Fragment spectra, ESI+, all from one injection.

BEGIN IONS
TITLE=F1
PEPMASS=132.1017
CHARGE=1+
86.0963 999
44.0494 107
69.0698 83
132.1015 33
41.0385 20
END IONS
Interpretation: Level 3: C6H13NO2 | [M+H]+ | Leucine or isomer | CC(C)CC(N)C(=O)O The spectrum does not separate it from Norleucine (CCCCC(N)C(=O)O). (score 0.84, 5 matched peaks). Elutes at 6.9 min. Collision energy 50.
Assigned peaks: 41.0385 = C3H5+ | 44.0494 = C2H6N+ | 69.0698 = C5H9+ | 86.0963 = C5H12N+ | 132.1015 = C6H14NO2+ precursor

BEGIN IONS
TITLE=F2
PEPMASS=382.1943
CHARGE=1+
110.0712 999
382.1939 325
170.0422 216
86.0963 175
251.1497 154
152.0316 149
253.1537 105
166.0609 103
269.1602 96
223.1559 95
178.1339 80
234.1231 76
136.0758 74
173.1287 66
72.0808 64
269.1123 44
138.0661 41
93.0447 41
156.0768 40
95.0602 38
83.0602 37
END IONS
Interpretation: C16H29N3NaO6+; most likely C16H29N3O6 as [M+Na]+. No structure assigned. (p = 0.94). Elutes at 7.0 min. Collision energy 50.
Assigned peaks: 72.0808 = C4H10N+ | 86.0963 = C5H12N+ | 93.0447 = C5H5N2+ | 110.0712 = C5H8N3+ | 136.0758 = C8H10NO+ | 138.0661 = C6H8N3O+ | 152.0316 = C5H7NNaO3+ | 156.0768 = C6H10N3O2+ | 166.0609 = C7H8N3O2+ | 170.0422 = C5H9NNaO4+ | 173.1287 = C8H17N2O2+ | 178.1339 = C10H16N3+ | 251.1497 = C11H23O6+ | 253.1537 = C13H21N2O3+ | 269.1123 = C12H17N2O5+ | 382.1939 = C16H29N3NaO6+ precursor
Candidates for C16H29N3O6 [M+Na]+, with the chance of each: Ile-Val-Glu, CCC(C)C(N)C(=O)NC(C(=O)NC(CCC(=O)O)C(=O)O)C(C)C: 0.14 | Leu-Val-Glu, CC(C)CC(N)C(=O)NC(C(=O)NC(CCC(=O)O)C(=O)O)C(C)C: 0.09 | not listed: 0.77

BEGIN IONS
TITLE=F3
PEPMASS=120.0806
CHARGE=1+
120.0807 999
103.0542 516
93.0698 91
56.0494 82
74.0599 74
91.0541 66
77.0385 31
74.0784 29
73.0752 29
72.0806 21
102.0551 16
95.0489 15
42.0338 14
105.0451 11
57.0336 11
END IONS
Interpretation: Composition C8H10N+; not identified further. May be an in-source fragment. (p = 1.00). Elutes at 7.0 min. Collision energy 50.
Assigned peaks: 56.0494 = C3H6N+ | 77.0385 = C6H5+ | 91.0541 = C7H7+ | 93.0698 = C7H9+ | 103.0542 = C8H7+ | 120.0807 = C8H10N+ precursor

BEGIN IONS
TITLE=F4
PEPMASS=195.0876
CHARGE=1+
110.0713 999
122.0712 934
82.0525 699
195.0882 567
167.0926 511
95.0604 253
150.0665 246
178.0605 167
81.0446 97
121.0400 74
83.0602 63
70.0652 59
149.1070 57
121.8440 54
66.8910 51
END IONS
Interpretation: Composition C8H11N4O2+; not identified further. Likely class: Carboxylic acids and derivatives. May be an in-source fragment. (p = 1.00). Elutes at 7.0 min. Collision energy 50.
Assigned peaks: 70.0652 = C4H8N+ | 81.0446 = C4H5N2+ | 83.0602 = C4H7N2+ | 95.0604 = C5H7N2+ | 110.0713 = C5H8N3+ | 121.0400 = C6H5N2O+ | 122.0712 = C6H8N3+ | 150.0665 = C7H8N3O+ | 167.0926 = C7H11N4O+ | 178.0605 = C8H8N3O2+ | 195.0882 = C8H11N4O2+ precursor

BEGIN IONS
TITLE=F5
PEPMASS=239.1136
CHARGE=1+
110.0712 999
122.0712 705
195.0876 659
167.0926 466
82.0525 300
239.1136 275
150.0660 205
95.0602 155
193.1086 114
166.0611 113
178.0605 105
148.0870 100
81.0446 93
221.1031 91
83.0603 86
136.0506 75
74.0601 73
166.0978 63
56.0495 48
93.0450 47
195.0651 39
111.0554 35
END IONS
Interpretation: Composition C10H15N4O3+; not identified further. Likely class: Carboxylic acids and derivatives. May be an in-source fragment. (p = 0.99). Elutes at 7.0 min. Collision energy 50.
Assigned peaks: 56.0495 = C3H6N+ | 74.0601 = C3H8NO+ | 81.0446 = C4H5N2+ | 83.0603 = C4H7N2+ | 93.0450 = C5H5N2+ | 95.0602 = C5H7N2+ | 110.0712 = C5H8N3+ | 122.0712 = C6H8N3+ | 136.0506 = C6H6N3O+ | 148.0870 = C8H10N3+ | 150.0660 = C7H8N3O+ | 166.0611 = C7H8N3O2+ | 166.0978 = C8H12N3O+ | 167.0926 = C7H11N4O+ | 178.0605 = C8H8N3O2+ | 193.1086 = C9H13N4O+ | 195.0876 = C8H11N4O2+ | 221.1031 = C10H13N4O2+ | 239.1136 = C10H15N4O3+ precursor

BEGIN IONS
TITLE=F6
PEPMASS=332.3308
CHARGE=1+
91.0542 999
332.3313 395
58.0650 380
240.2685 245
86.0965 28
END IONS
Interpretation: [M]+ of C23H42N: Benzyl-dimethyl-tetradecylammonium, CCCCCCCCCCCCCC[N+](C)(C)Cc1ccccc1, or an isomer much like it. Likely class: Benzene and substituted derivatives. (p = 0.96). Elutes at 7.0 min. Collision energy 50.
Assigned peaks: 58.0650 = C3H8N+ | 91.0542 = C7H7+ | 240.2685 = C16H34N+ | 332.3313 = C23H42N+ precursor
Candidates for C23H42N [M]+, with the chance of each: Benzyl-dimethyl-tetradecylammonium, CCCCCCCCCCCCCC[N+](C)(C)Cc1ccccc1: 0.96 | not listed: 0.04

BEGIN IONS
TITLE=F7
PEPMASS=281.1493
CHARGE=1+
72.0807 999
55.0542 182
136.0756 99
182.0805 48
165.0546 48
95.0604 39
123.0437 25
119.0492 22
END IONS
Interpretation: Val-Tyr, C14H20N2O4, [M+H]+, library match (level 2). SMILES c1(O)ccc(CC(NC(=O)C(N)C(C)C)C(=O)O)cc1. Class: Organic acids and derivatives / Carboxylic acids and derivatives. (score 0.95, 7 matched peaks). Elutes at 7.0 min. Collision energy 50.
Assigned peaks: 55.0542 = C4H7+ | 72.0807 = C4H10N+ valine immonium | 119.0492 = C8H7O+ | 123.0437 = C7H7O2+ | 136.0756 = C8H10NO+ tyrosine immonium | 165.0546 = C9H9O3+ from *C(Cc1ccc(O)cc1)C(=O)O | 182.0805 = C9H12NO3+ from *NC(Cc1ccc(O)cc1)C(=O)O

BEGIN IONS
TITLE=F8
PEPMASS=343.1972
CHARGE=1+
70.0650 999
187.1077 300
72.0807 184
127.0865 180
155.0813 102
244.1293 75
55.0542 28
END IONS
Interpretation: C15H27N4O5+; most likely C15H26N4O5 as [M+H]+. No structure assigned. (p = 1.00). Elutes at 7.0 min. Collision energy 50.
Assigned peaks: 70.0650 = C4H8N+ | 72.0807 = C4H10N+ | 127.0865 = C6H11N2O+ | 155.0813 = C7H11N2O2+ | 187.1077 = C8H15N2O3+ | 244.1293 = C10H18N3O4+
Candidates for C15H26N4O5 [M+H]+, with the chance of each: CC(NC(=O)C1CCCN1C(=O)CNC(=O)C(N)C(C)C)C(=O)O (in silico): 0.23 | not listed: 0.77

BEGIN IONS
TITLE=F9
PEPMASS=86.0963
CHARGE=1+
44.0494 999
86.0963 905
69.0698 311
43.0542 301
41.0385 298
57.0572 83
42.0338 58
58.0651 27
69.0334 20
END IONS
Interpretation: Composition C5H12N+; not identified further. May be an in-source fragment. (p = 1.00). Elutes at 7.0 min. Collision energy 50.
Assigned peaks: 41.0385 = C3H5+ | 42.0338 = C2H4N+ | 43.0542 = C3H7+ | 44.0494 = C2H6N+ | 69.0698 = C5H9+ | 86.0963 = C5H12N+ precursor

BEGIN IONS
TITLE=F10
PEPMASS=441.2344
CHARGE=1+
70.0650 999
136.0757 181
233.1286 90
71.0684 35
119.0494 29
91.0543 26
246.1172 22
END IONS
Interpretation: C20H33N4O7+; most likely C20H32N4O7 as [M+H]+. No structure assigned. Likely class: Polypeptides. (p = 0.95). Elutes at 7.0 min. Collision energy 50.
Assigned peaks: 70.0650 = C4H8N+ | 136.0757 = C8H10NO+ | 233.1286 = C13H17N2O2+
Candidates for C20H32N4O7 [M+H]+, with the chance of each: CC(C)C(NC(=O)C1CCCN1)C(=O)N1CCCC1C(=O)NC(CCC(=O)O)C(=O)O (in silico): 0.16 | CC(C)C(N)C(=O)N1CCCC1C(=O)N1CCCC1C(=O)NC(CCC(=O)O)C(=O)O (in silico): 0.03 | not listed: 0.81

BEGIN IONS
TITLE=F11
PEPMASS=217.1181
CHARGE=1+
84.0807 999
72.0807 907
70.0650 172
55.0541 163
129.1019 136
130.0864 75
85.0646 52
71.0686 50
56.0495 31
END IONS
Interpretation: C9H17N2O4+; most likely C9H16N2O4 as [M+H]+. No structure assigned. Likely class: Carboxylic acids and derivatives. (p = 0.96). Elutes at 7.0 min. Collision energy 50.
Assigned peaks: 55.0541 = C4H7+ | 70.0650 = C4H8N+ | 72.0807 = C4H10N+ | 84.0807 = C5H10N+ | 85.0646 = C5H9O+ | 129.1019 = C6H13N2O+ | 130.0864 = C6H12NO2+
Candidates for C9H16N2O4 [M+H]+, with the chance of each: 2,5-Bis(acetylamino)pentanoic acid, CC(=O)NCCCC(NC(C)=O)C(=O)O: 0.05 | 6-acetamido-2-formamidohexanoic acid, CC(=O)NCCCCC(NC=O)C(=O)O: 0.04 | 6-amino-2-(2-oxopropanoylamino)hexanoic acid, CC(=O)C(=O)NC(CCCCN)C(=O)O (in silico): 0.03 | 2-acetamido-6-formamidohexanoic acid, CC(=O)NC(CCCCNC=O)C(=O)O (in silico): 0.03 | not listed: 0.85

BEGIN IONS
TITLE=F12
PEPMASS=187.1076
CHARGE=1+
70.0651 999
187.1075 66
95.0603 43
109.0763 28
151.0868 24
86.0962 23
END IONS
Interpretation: Composition C8H15N2O3+; not identified further. May be an in-source fragment. (p = 1.00). Elutes at 7.0 min. Collision energy 50.
Assigned peaks: 70.0651 = C4H8N+ | 95.0603 = C5H7N2+ | 187.1075 = C8H15N2O3+ precursor

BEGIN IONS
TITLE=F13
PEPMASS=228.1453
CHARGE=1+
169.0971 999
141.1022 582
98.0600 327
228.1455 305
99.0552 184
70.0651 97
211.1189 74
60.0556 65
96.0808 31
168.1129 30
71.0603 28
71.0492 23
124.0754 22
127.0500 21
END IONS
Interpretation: C9H18N5O2+; most likely C9H17N5O2 as [M+H]+. No structure assigned. Likely class: Carboxylic acids and derivatives. (p = 0.98). Elutes at 7.0 min. Collision energy 50.
Assigned peaks: 70.0651 = C4H8N+ | 98.0600 = C5H8NO+ | 99.0552 = C4H7N2O+ | 141.1022 = C7H13N2O+ | 169.0971 = C8H13N2O2+ | 211.1189 = C9H15N4O2+ | 228.1455 = C9H18N5O2+ precursor
Candidates for C9H17N5O2 [M+H]+, with the chance of each: CC1NC(=O)C(CCCNC(=N)N)NC1=O (in silico): 0.15 | not listed: 0.85

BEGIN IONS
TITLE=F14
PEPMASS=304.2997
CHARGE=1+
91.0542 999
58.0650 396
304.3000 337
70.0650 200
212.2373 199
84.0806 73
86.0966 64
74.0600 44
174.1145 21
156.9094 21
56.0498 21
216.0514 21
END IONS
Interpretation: Composition C21H38N+; not identified further. Likely class: Benzene and substituted derivatives. (p = 1.00). Elutes at 7.0 min. Collision energy 50.
Assigned peaks: 58.0650 = C3H8N+ | 70.0650 = C4H8N+ | 84.0806 = C5H10N+ | 86.0966 = C5H12N+ | 91.0542 = C7H7+ | 212.2373 = C14H30N+ | 304.3000 = C21H38N+ precursor

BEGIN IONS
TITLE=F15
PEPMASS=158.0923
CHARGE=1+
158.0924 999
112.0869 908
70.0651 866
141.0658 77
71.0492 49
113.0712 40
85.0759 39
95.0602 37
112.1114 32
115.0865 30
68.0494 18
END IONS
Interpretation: Composition C6H12N3O2+; not identified further. Likely class: Carboxylic acids and derivatives. (p = 1.00). Elutes at 7.0 min. Collision energy 50.
Assigned peaks: 70.0651 = C4H8N+ | 71.0492 = C4H7O+ | 85.0759 = C4H9N2+ | 95.0602 = C5H7N2+ | 112.0869 = C5H10N3+ | 113.0712 = C5H9N2O+ | 141.0658 = C6H9N2O2+ | 158.0924 = C6H12N3O2+ precursor

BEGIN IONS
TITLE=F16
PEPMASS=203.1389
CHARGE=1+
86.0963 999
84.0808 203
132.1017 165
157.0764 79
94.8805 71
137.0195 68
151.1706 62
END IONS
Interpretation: C9H19N2O3+; most likely C9H18N2O3 as [M+H]+. No structure assigned. Likely class: Carboxylic acids and derivatives. (p = 0.95). Elutes at 7.0 min. Collision energy 50.
Assigned peaks: 84.0808 = C5H10N+ | 86.0963 = C5H12N+ | 132.1017 = C6H14NO2+
Candidates for C9H18N2O3 [M+H]+, with the chance of each: Ala-Ile, CCC(C)C(NC(=O)C(C)N)C(=O)O: 0.23 | Ala-Leu, CC(C)CC(NC(=O)C(C)N)C(=O)O: 0.04 | not listed: 0.73

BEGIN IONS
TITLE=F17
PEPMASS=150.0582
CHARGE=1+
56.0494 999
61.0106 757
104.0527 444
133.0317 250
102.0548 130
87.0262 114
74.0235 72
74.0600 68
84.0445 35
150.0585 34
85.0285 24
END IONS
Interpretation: Neutral formula C5H11NO2S ([M+H]+); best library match Methionine, SMILES CSCCC(N)C(=O)O. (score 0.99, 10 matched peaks). Elutes at 7.0 min. Collision energy 50.
Assigned peaks: 56.0494 = C3H6N+ | 61.0106 = C2H5S+ | 74.0235 = C2H4NO2+ | 74.0600 = C3H8NO+ | 84.0445 = C4H6NO+ | 85.0285 = C4H5O2+ | 87.0262 = C4H7S+ | 102.0548 = C4H8NO2+ | 104.0527 = C4H10NS+ | 133.0317 = C5H9O2S+ | 150.0585 = C5H12NO2S+ precursor

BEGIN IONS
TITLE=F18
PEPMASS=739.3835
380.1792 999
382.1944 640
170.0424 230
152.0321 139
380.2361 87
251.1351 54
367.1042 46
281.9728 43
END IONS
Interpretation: Unassigned. Elutes at 6.9 min. Collision energy 50.

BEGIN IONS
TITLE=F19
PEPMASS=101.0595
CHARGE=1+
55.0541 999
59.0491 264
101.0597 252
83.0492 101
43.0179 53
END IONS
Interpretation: Composition C5H9O2+; not identified further. May be an in-source fragment. (p = 1.00). Elutes at 6.9 min. Collision energy 50.
Assigned peaks: 43.0179 = C2H3O+ | 55.0541 = C4H7+ | 59.0491 = C3H7O+ | 83.0492 = C5H7O+ | 101.0597 = C5H9O2+ precursor

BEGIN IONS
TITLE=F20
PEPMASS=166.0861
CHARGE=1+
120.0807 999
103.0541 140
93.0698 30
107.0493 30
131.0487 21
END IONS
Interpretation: [M+H]+, C9H11NO2, NC(Cc1ccccc1)C(=O)O, Phenylalanine [level 2]. Class: Organic acids and derivatives > Carboxylic acids and derivatives. Elutes at 7.0 min. Collision energy 50.
Assigned peaks: 93.0698 = C7H9+ | 103.0541 = C8H7+ | 107.0493 = C7H7O+ | 120.0807 = C8H10N+ | 131.0487 = C9H7O+

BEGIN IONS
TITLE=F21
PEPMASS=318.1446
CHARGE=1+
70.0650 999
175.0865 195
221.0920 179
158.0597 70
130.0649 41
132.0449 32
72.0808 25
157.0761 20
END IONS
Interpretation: C16H20N3O4+; most likely C16H19N3O4 as [M+H]+. No structure assigned. Likely class: Carboxylic acids and derivatives. (p = 0.98). Elutes at 7.0 min. Collision energy 50.
Assigned peaks: 70.0650 = C4H8N+ | 130.0649 = C9H8N+ | 158.0597 = C10H8NO+ | 175.0865 = C10H11N2O+ | 221.0920 = C11H13N2O3+
Candidates for C16H19N3O4 [M+H]+, with the chance of each: O=C(O)C(CC1C(=O)Nc2ccccc21)NC(=O)C1CCCN1 (in silico): 0.20 | not listed: 0.80

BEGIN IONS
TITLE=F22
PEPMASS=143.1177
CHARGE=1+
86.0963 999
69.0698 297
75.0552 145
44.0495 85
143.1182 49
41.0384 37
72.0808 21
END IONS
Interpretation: Composition C7H15N2O+; not identified further. Likely class: Carboxylic acids and derivatives. (p = 1.00). Elutes at 7.0 min. Collision energy 50.
Assigned peaks: 44.0495 = C2H6N+ | 69.0698 = C5H9+ | 75.0552 = C2H7N2O+ | 86.0963 = C5H12N+ | 143.1182 = C7H15N2O+ precursor

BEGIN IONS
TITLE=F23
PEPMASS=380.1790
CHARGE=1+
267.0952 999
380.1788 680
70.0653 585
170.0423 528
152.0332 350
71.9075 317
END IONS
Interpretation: C16H27N3NaO6+; most likely C16H27N3O6 as [M+Na]+. No structure assigned. (p = 0.98). Elutes at 7.0 min. Collision energy 50.
Assigned peaks: 70.0653 = C4H8N+ | 152.0332 = C7H6NO3+ | 170.0423 = C5H9NNaO4+ | 267.0952 = C10H16N2NaO5+ | 380.1788 = C16H27N3NaO6+ precursor

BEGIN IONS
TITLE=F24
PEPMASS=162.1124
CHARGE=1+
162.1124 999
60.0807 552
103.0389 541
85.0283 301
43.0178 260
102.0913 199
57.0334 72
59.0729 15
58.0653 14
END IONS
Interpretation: Composition C7H16NO3+; not identified further. (p = 1.00). Elutes at 7.0 min. Collision energy 50.
Assigned peaks: 43.0178 = C2H3O+ | 57.0334 = C3H5O+ | 60.0807 = C3H10N+ | 85.0283 = C4H5O2+ | 102.0913 = C5H12NO+ | 103.0389 = C4H7O3+ | 162.1124 = C7H16NO3+ precursor

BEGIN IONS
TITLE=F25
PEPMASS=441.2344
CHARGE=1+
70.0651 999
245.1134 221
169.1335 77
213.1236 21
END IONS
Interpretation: C20H33N4O7+; most likely C20H32N4O7 as [M+H]+. No structure assigned. Likely class: Polypeptides. (p = 1.00). Elutes at 7.0 min. Collision energy 50.
Assigned peaks: 70.0651 = C4H8N+ | 169.1335 = C9H17N2O+ | 245.1134 = C10H17N2O5+
Candidates for C20H32N4O7 [M+H]+, with the chance of each: CC(C)C(NC(=O)C1CCCN1)C(=O)N1CCCC1C(=O)NC(CCC(=O)O)C(=O)O (in silico): 0.16 | CC(C)C(N)C(=O)N1CCCC1C(=O)N1CCCC1C(=O)NC(CCC(=O)O)C(=O)O (in silico): 0.03 | not listed: 0.81

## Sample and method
Acquired on: Thermo Orbitrap Exploris 240
Run type: pooled QC
Run details: material: Bacterial cells
Study: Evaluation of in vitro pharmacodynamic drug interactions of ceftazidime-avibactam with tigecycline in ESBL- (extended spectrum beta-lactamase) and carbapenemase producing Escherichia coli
